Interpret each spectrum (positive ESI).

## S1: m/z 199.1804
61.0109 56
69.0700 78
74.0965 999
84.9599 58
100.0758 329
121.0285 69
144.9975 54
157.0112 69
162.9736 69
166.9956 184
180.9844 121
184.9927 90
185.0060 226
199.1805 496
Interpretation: Likely formula C11H22N2O ([M+H]+, ion C11H23N2O+). Likely class: Organic carbonic acids and derivatives. Retention time: 0.6 min.

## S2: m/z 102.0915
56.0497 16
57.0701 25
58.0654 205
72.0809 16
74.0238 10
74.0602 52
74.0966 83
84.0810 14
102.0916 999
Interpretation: Ion formula C5H12NO+; adduct and structure open. Retention time: 0.3 min.

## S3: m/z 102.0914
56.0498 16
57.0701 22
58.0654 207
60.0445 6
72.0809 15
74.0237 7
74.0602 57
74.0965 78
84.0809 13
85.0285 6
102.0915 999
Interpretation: Ion formula C5H12NO+; adduct and structure open. Retention time: 1.0 min.

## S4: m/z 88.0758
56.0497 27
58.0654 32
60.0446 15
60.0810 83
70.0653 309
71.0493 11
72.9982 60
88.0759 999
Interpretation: Likely formula C4H9NO ([M+H]+, ion C4H10NO+). Retention time: 0.7 min.
Ranked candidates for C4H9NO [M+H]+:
- 0.16 2-(1-Aziridinyl)ethanol, OCCN1CC1
- 0.03 butanal oxime, CCCC=NO
- 0.03 N-propylformamide, CCCNC=O
- 0.78 something else

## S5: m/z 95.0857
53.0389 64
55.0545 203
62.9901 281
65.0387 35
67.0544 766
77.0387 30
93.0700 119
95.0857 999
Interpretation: Ion formula C7H11+; adduct and structure open. Retention time: 0.9 min.
Ranked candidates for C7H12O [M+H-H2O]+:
- 0.11 2E,4Z-Heptadien-1-ol, CCC=CC=CCO
- 0.89 something else

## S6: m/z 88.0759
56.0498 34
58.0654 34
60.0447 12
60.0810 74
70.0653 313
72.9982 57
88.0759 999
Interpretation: Likely formula C4H9NO ([M+H]+, ion C4H10NO+). Retention time: 0.2 min.
Ranked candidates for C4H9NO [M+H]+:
- 0.06 3-iminobutan-2-ol, CC(=N)C(C)O
- 0.06 4-iminobutan-2-ol, CC(O)CC=N
- 0.05 4-iminobutan-1-ol, N=CCCCO
- 0.83 something else

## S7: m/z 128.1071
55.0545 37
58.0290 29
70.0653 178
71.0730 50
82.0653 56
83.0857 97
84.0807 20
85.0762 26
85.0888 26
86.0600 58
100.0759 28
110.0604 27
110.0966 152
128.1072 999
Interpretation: Ion formula C7H14NO+; adduct and structure open. Retention time: 2.1 min.

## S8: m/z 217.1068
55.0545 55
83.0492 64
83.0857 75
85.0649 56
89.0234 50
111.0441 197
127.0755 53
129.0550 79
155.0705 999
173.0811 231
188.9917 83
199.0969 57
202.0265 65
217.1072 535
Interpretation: Ion formula C10H17O5+; adduct and structure open. Retention time: 2.0 min.

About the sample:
Acquired on: Q Exactive HF
Preparation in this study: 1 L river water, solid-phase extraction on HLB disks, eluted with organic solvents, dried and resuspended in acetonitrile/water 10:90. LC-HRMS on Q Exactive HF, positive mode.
Material: river surface water
Method: LC-HRMS Q Exactive HF, positive mode
Extract: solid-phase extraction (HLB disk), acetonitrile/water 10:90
Setting: river, Luxembourg monitoring
Project: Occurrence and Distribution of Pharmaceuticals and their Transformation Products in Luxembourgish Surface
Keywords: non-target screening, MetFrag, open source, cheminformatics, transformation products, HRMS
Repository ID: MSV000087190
